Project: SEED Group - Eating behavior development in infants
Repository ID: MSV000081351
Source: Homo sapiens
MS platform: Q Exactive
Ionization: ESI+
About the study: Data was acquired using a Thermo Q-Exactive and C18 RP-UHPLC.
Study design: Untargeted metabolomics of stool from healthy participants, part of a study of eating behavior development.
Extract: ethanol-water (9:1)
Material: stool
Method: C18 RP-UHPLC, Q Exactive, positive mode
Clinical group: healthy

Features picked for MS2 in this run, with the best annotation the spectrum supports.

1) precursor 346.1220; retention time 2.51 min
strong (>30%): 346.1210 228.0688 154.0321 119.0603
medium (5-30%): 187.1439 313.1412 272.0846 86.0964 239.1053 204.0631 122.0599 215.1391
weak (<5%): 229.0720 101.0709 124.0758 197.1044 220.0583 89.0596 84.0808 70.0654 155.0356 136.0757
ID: Likely formula C17H19N3O3S ([M+H]+, ion C17H20N3O3S+). Class: Benzimidazoles.
Peak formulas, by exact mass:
  346.1210 = C17H20N3O3S+ precursor
  313.1412 = C17H19N3O3+•
  272.0846 = C14H14N3OS+
  228.0688 = C10H14NO3S+
  154.0321 = C7H8NOS+
  124.0758 = C7H10NO+
  122.0599 = C7H8NO+
  119.0603 = C7H7N2+
  101.0709 = C4H9N2O+
  86.0964 = C5H12N+
Chance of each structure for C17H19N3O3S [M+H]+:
  Cc1c(OCC(O)CO)ccnc1CSc1nc2ccccc2[nH]1 (in silico), p=0.22
  not listed, p=0.78

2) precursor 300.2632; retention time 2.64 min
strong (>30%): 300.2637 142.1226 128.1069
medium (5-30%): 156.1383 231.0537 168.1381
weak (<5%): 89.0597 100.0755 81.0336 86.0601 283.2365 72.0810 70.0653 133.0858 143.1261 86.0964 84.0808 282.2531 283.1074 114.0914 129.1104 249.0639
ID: Formula only (level 4): C16H33N3O2, [M+H]+.
Peak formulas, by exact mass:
  300.2637 = C16H34N3O2+ precursor
  283.2365 = C16H31N2O2+
  168.1381 = C10H18NO+
  156.1383 = C9H18NO+
  142.1226 = C8H16NO+
  128.1069 = C7H14NO+
  100.0755 = C5H10NO+
  86.0601 = C4H8NO+
  81.0336 = C5H5O+
  72.0810 = C4H10N+

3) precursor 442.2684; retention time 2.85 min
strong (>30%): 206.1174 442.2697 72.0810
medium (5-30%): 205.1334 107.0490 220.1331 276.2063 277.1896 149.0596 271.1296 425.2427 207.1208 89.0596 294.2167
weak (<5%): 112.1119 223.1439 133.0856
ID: Likely formula C25H35N3O4 ([M+H]+, ion C25H36N3O4+). Class: Phenols.
Peak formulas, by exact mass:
  442.2697 = C25H36N3O4+ precursor
  425.2427 = C25H33N2O4+
  294.2167 = C16H28N3O2+
  277.1896 = C16H25N2O2+
  276.2063 = C16H26N3O+
  220.1331 = C13H18NO2+
  206.1174 = C12H16NO2+
  205.1334 = C12H17N2O+
  149.0596 = C9H9O2+
  107.0490 = C7H7O+
  72.0810 = C4H10N+
Chance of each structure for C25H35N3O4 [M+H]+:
  NCCCCN(CCCNC(=O)CCc1ccc(O)cc1)C(=O)CCc1ccc(O)cc1 (in silico), p=0.17
  O=C(CCc1ccc(O)cc1)NCCCCNCCCNC(=O)CCc1ccc(O)cc1 (in silico), p=0.03
  not listed, p=0.80

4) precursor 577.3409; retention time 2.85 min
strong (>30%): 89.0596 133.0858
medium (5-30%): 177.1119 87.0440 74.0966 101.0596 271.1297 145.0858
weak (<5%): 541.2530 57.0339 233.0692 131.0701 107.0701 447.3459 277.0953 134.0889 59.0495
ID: Likely formula C25H52O14 ([M+H]+, ion C25H53O14+).
Peak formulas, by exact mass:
  177.1119 = C8H17O4+
  145.0858 = C7H13O3+
  133.0858 = C6H13O3+
  101.0596 = C5H9O2+
  89.0596 = C4H9O2+
  87.0440 = C4H7O2+

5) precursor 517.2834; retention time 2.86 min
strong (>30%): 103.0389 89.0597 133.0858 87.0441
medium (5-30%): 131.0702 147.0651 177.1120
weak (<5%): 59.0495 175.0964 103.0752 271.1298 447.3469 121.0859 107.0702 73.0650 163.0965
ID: Best formula C22H44O13 as [M+H]+; not identified further.
Peak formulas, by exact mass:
  177.1120 = C8H17O4+
  147.0651 = C6H11O4+
  133.0858 = C6H13O3+
  131.0702 = C6H11O3+
  103.0389 = C4H7O3+
  89.0597 = C4H9O2+
  87.0441 = C4H7O2+
  59.0495 = C3H7O+

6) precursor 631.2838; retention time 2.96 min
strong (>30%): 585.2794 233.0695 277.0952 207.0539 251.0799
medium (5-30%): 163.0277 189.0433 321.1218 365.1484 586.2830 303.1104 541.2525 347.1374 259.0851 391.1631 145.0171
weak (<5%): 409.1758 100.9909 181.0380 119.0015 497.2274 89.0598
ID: No confident match or formula.

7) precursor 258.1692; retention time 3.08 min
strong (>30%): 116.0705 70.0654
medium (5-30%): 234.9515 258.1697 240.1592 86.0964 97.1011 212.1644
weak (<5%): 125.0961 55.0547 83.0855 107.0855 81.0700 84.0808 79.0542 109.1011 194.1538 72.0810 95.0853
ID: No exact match. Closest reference: 3-hydroxyundecanoyl proline, CCCCCCCCC(O)CC(=O)N1CCCC1C(=O)O ([M+H]+ 300.2169), shifted by -42.0470 (-C3H6). Formula C13H23NO4, [M+H]+. Likely change: C3H6 fewer (shorter chain). The link is tentative.
Peak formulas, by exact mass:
  258.1697 = C13H24NO4+ precursor
  240.1592 = C13H22NO3+
  212.1644 = C12H22NO2+
  194.1538 = C12H20NO+
  125.0961 = C8H13O+
  116.0705 = C5H10NO2+
  109.1011 = C8H13+
  107.0855 = C8H11+
  97.1011 = C7H13+
  95.0853 = C7H11+
  83.0855 = C6H11+
  81.0700 = C6H9+
  79.0542 = C6H7+
  70.0654 = C4H8N+
  55.0547 = C4H7+

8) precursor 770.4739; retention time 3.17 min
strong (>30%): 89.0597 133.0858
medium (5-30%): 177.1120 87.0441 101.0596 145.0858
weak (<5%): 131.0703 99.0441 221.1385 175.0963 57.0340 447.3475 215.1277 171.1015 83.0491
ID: Likely formula C33H68O18 ([M+NH4]+, ion C33H72NO18+).
Peak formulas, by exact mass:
  177.1120 = C8H17O4+
  145.0858 = C7H13O3+
  133.0858 = C6H13O3+
  131.0703 = C6H11O3+
  101.0596 = C5H9O2+
  89.0597 = C4H9O2+
  87.0441 = C4H7O2+
Chance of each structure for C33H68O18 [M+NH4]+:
  OCCOCCOCCOCCOCCOCC(COCCOCCOCCOCCOCCO)OCCOCCOCCOCCOCCO, p=0.13
  not listed, p=0.87

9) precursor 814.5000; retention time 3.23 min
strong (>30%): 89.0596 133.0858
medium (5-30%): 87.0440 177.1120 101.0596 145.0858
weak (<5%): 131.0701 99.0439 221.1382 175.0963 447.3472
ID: Likely formula C35H72O19 ([M+NH4]+, ion C35H76NO19+).
Peak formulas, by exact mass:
  177.1120 = C8H17O4+
  145.0858 = C7H13O3+
  133.0858 = C6H13O3+
  131.0701 = C6H11O3+
  101.0596 = C5H9O2+
  89.0596 = C4H9O2+
  87.0440 = C4H7O2+
Chance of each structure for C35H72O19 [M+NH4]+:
  OCCOCCOCCOCCOCCOCCOCCOCCOCCOCCOCCOCCOCCOCCOCCOCCOCC(O)CO (in silico), p=0.08
  OCCOCCOCCOCCOCC(COCCOCCOCCO)(COCCOCCOCCOCCO)COCCOCCOCCOCCO, p=0.05
  not listed, p=0.87

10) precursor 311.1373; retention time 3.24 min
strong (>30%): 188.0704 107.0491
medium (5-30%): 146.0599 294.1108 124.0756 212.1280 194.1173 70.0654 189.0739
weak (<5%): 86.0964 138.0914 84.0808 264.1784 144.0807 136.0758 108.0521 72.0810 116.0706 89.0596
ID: [M+H]+ of C18H18N2O3; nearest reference O=C(O)C(Cc1c[nH]c2ccccc12)NCc1ccccc1O, or a close isomer.
Peak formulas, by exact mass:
  294.1108 = C18H16NO3+
  188.0704 = C11H10NO2+
  146.0599 = C9H8NO+
  144.0807 = C10H10N+
  107.0491 = C7H7O+

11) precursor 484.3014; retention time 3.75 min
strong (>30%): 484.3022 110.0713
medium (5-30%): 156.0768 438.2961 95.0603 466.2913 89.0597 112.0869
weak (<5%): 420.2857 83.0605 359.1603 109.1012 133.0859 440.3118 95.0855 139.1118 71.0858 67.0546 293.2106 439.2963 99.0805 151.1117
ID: Level 3: related to the [M+H]+ ion of a known compound, CCCCCCCCCCCC(=O)NC(Cc1c[nH]cn1)C(=O)O, with +C6H10O4 (+146.0579 Da). So [M+H]+ of C24H41N3O7. The formula is firmer than the structure.
Peak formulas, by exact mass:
  484.3022 = C24H42N3O7+ precursor
  466.2913 = C24H40N3O6+
  438.2961 = C23H40N3O5+
  156.0768 = C6H10N3O2+
  112.0869 = C5H10N3+
  110.0713 = C5H8N3+
  109.1012 = C8H13+
  95.0855 = C7H11+
  95.0603 = C5H7N2+
  83.0605 = C4H7N2+
  71.0858 = C5H11+
  67.0546 = C5H7+

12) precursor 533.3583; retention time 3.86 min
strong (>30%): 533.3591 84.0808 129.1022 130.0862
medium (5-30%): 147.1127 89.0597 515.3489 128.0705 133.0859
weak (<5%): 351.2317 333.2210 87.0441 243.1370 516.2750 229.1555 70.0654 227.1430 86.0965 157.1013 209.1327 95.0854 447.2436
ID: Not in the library, but it fragments like Lys-bMCA (CC(CCC(=O)NC(CCCCN)C(=O)O)C1CCC2C3C(O)C(O)C4CC(O)CCC4(C)C3CCC12C) offset by -4.0313 = -H4. So [M+H]+ of C30H48N2O6. Treat the relationship as a lead only.
Peak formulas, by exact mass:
  533.3591 = C30H49N2O6+ precursor
  515.3489 = C30H47N2O5+
  229.1555 = C11H21N2O3+
  209.1327 = C16H17+
  157.1013 = C12H13+
  147.1127 = C6H15N2O2+
  130.0862 = C6H12NO2+
  129.1022 = C6H13N2O+
  128.0705 = C6H10NO2+
  95.0854 = C7H11+
  84.0808 = C5H10N+

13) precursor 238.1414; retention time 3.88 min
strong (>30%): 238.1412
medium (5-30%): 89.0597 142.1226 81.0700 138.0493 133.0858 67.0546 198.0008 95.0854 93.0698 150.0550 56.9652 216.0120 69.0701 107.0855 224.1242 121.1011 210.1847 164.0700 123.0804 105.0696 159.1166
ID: Likely formula C11H21NO3 ([M+Na]+, ion C11H21NNaO3+). Another ion of the same compound would help confirm this.
Peak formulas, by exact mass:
  238.1412 = C11H21NNaO3+ precursor
  142.1226 = C8H16NO+
  123.0804 = C8H11O+
  107.0855 = C8H11+
  105.0696 = C8H9+
  95.0854 = C7H11+
  93.0698 = C7H9+
  81.0700 = C6H9+
  69.0701 = C5H9+
  67.0546 = C5H7+

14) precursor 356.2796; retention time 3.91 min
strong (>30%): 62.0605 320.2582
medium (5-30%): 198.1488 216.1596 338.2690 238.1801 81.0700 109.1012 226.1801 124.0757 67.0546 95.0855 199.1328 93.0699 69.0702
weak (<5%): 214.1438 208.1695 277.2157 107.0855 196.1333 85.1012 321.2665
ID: Likely formula C20H37NO4 ([M+H]+, ion C20H38NO4+).
Peak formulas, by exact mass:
  338.2690 = C20H36NO3+
  320.2582 = C20H34NO2+
  277.2157 = C18H29O2+
  238.1801 = C14H24NO2+
  226.1801 = C13H24NO2+
  216.1596 = C11H22NO3+
  214.1438 = C11H20NO3+
  208.1695 = C13H22NO+
  199.1328 = C11H19O3+
  198.1488 = C11H20NO2+
  196.1333 = C11H18NO2+
  124.0757 = C7H10NO+
  109.1012 = C8H13+
  107.0855 = C8H11+
  95.0855 = C7H11+
  93.0699 = C7H9+
  85.1012 = C6H13+
  81.0700 = C6H9+
  69.0702 = C5H9+
  67.0546 = C5H7+
  62.0605 = C2H8NO+

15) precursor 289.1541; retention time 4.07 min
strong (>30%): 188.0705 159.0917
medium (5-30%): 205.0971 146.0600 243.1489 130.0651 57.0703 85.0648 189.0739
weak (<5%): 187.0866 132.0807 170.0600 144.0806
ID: Level 2: Trp-C5:0 | C16H20N2O3 | [M+H]+ | CCCCC(=O)NC(Cc1c[nH]c2ccccc12)C(=O)O.
Peak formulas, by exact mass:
  243.1489 = C15H19N2O+
  205.0971 = C11H13N2O2+ from *NC(Cc1c[nH]c2ccccc12)C(=O)O
  188.0705 = C11H10NO2+ from *C(Cc1c[nH]c2ccccc12)C(=O)O
  187.0866 = C11H11N2O+
  170.0600 = C11H8NO+
  159.0917 = C10H11N2+ tryptophan immonium
  146.0600 = C9H8NO+
  144.0806 = C10H10N+
  132.0807 = C9H10N+ from *Cc1c[nH]c2ccccc12
  130.0651 = C9H8N+ indolylmethyl (quinolinium)
  85.0648 = C5H9O+ from *C(=O)CCCC
  57.0703 = C4H9+ from *CCCC

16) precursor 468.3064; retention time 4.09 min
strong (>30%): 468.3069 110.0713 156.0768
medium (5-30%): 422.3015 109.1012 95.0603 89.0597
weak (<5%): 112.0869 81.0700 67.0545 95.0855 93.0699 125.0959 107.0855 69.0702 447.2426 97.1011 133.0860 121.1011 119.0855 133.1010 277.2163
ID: Likely formula C24H41N3O6 ([M+H]+, ion C24H42N3O6+).
Peak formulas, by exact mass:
  468.3069 = C24H42N3O6+ precursor
  422.3015 = C23H40N3O4+
  156.0768 = C6H10N3O2+
  125.0959 = C8H13O+
  112.0869 = C5H10N3+
  110.0713 = C5H8N3+
  109.1012 = C8H13+
  107.0855 = C8H11+
  95.0855 = C7H11+
  95.0603 = C5H7N2+
  93.0699 = C7H9+
  81.0700 = C6H9+
  67.0545 = C5H7+

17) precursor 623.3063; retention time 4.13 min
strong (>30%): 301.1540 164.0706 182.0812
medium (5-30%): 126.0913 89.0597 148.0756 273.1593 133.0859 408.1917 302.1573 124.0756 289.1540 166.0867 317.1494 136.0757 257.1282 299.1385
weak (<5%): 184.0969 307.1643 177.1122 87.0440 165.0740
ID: Likely formula C33H42N4O8 ([M+H]+, ion C33H43N4O8+).
Peak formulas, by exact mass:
  408.1917 = C23H26N3O4+
  317.1494 = C17H21N2O4+
  301.1540 = C17H21N2O3+
  299.1385 = C17H19N2O3+
  289.1540 = C16H21N2O3+
  273.1593 = C16H21N2O2+
  257.1282 = C15H17N2O2+
  184.0969 = C9H14NO3+
  182.0812 = C9H12NO3+
  166.0867 = C9H12NO2+
  164.0706 = C9H10NO2+
  148.0756 = C9H10NO+
  136.0757 = C8H10NO+
  126.0913 = C7H12NO+
  124.0756 = C7H10NO+

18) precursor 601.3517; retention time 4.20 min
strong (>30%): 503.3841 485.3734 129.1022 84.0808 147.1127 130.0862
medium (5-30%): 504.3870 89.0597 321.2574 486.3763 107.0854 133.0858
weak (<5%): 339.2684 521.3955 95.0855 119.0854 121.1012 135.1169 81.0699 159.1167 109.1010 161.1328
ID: Likely formula C30H52N2O8S ([M+H]+, ion C30H53N2O8S+). Class: Steroids and steroid derivatives.
Peak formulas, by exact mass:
  503.3841 = C30H51N2O4+
  339.2684 = C24H35O+
  147.1127 = C6H15N2O2+
  130.0862 = C6H12NO2+
  129.1022 = C6H13N2O+
  107.0854 = C8H11+
  84.0808 = C5H10N+

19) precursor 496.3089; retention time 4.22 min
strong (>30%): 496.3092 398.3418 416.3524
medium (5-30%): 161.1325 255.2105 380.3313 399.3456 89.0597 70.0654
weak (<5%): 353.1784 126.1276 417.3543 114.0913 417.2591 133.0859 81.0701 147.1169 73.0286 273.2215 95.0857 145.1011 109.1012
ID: Likely formula C27H45NO5S ([M+H]+, ion C27H46NO5S+).
Peak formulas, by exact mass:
  496.3092 = C27H46NO5S+ precursor
  416.3524 = C27H46NO2+
  398.3418 = C27H44NO+
  353.1784 = C19H29O4S+
  255.2105 = C19H27+
  161.1325 = C12H17+
  126.1276 = C8H16N+
  114.0913 = C6H12NO+
  81.0701 = C6H9+
  70.0654 = C4H8N+
Chance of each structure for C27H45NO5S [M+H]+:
  CC1CCC2(NC1)OC1CC3C4CCC5CC(OS(=O)(=O)O)CCC5(C)C4CCC3(C)C1C2C (in silico), p=0.19
  not listed, p=0.81

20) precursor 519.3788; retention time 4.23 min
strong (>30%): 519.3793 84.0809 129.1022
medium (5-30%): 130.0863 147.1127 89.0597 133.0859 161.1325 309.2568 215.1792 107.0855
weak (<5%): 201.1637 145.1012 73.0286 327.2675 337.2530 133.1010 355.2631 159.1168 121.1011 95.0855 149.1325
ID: Level 3: related to the [M+H-H2O]+ ion of Lys-CDCA, CC(CCC(=O)NC(CCCCN)C(=O)O)C1CCC2C3C(O)CC4CC(O)CCC4(C)C3CCC12C, with +O (+15.9949 Da). That gives C30H51N2O5+. The scaffold is a hypothesis.
Peak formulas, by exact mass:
  519.3793 = C30H51N2O5+ precursor
  355.2631 = C24H35O2+
  215.1792 = C16H23+
  201.1637 = C15H21+
  161.1325 = C12H17+
  159.1168 = C12H15+
  149.1325 = C11H17+
  147.1127 = C6H15N2O2+
  145.1012 = C11H13+
  133.1010 = C10H13+
  130.0863 = C6H12NO2+
  129.1022 = C6H13N2O+
  107.0855 = C8H11+
  95.0855 = C7H11+
  84.0809 = C5H10N+

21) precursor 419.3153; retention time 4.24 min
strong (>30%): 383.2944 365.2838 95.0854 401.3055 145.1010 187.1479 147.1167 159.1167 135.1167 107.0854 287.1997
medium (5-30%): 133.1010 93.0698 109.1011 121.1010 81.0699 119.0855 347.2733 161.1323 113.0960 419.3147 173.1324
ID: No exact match. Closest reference: 3a,4b,7a-trihydroxy-5b-cholanoic acid, CC(CCC(=O)O)C1CCC2C3C(O)CC4C(O)C(O)CCC4(C)C3CCC12C ([M+H-H2O]+ 391.2843), shifted by +28.0313 (+C2H4). That gives C26H43O4+. The link is tentative.
Peak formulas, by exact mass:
  419.3147 = C26H43O4+ precursor
  401.3055 = C26H41O3+
  383.2944 = C26H39O2+
  365.2838 = C26H37O+
  347.2733 = C26H35+
  187.1479 = C14H19+
  173.1324 = C13H17+
  161.1323 = C12H17+
  159.1167 = C12H15+
  147.1167 = C11H15+
  145.1010 = C11H13+
  135.1167 = C10H15+
  133.1010 = C10H13+
  119.0855 = C9H11+
  109.1011 = C8H13+
  107.0854 = C8H11+
  95.0854 = C7H11+

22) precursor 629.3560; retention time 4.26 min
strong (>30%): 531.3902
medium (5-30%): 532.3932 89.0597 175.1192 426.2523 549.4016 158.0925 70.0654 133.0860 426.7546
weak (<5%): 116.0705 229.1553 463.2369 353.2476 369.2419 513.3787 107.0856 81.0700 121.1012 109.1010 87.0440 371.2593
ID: Likely formula C30H52N4O8S ([M+H]+, ion C30H53N4O8S+).
Peak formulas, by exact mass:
  549.4016 = C30H53N4O5+
  531.3902 = C30H51N4O4+
  463.2369 = C22H39O8S+
  426.2523 = C19H40NO7S+
  229.1553 = C11H21N2O3+
  175.1192 = C6H15N4O2+
  158.0925 = C6H12N3O2+
  116.0705 = C5H10NO2+
  70.0654 = C4H8N+

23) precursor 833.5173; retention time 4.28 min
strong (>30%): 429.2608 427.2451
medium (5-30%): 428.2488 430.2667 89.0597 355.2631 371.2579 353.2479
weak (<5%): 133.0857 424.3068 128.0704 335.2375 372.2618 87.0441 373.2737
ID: No annotation.

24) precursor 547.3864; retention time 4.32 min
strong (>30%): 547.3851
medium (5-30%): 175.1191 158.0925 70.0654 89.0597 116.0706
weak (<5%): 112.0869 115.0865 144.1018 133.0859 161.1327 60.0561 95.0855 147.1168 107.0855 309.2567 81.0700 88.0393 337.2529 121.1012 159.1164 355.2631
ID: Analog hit: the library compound | CC(CCC(=O)NC(CCCN=C(N)N)C(=O)O)C1CCC2C3CCC4CC(O)CCC4(C)C3CCC12C | [M+H]+ | delta +13.9793 | +O -H2. Formula C30H50N4O5, [M+H]+. Treat the relationship as a lead only.
Peak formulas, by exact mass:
  547.3851 = C30H51N4O5+ precursor
  355.2631 = C24H35O2+
  337.2529 = C24H33O+
  175.1191 = C6H15N4O2+
  161.1327 = C12H17+
  159.1164 = C12H15+
  158.0925 = C6H12N3O2+
  147.1168 = C11H15+
  116.0706 = C5H10NO2+
  115.0865 = C5H11N2O+
  112.0869 = C5H10N3+
  107.0855 = C8H11+
  95.0855 = C7H11+
  81.0700 = C6H9+
  70.0654 = C4H8N+

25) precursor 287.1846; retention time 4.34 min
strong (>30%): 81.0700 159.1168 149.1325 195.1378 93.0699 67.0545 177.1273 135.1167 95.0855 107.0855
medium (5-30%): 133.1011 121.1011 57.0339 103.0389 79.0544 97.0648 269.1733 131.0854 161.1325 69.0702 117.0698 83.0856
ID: Ion formula C15H27O5+; adduct and structure open.
Peak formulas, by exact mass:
  269.1733 = C15H25O4+
  195.1378 = C12H19O2+
  177.1273 = C12H17O+
  161.1325 = C12H17+
  159.1168 = C12H15+
  149.1325 = C11H17+
  135.1167 = C10H15+
  133.1011 = C10H13+
  131.0854 = C10H11+
  117.0698 = C9H9+
  107.0855 = C8H11+
  103.0389 = C4H7O3+
  97.0648 = C6H9O+
  95.0855 = C7H11+
  93.0699 = C7H9+
  83.0856 = C6H11+
  81.0700 = C6H9+
  79.0544 = C6H7+
  69.0702 = C5H9+
  67.0545 = C5H7+
  57.0339 = C3H5O+
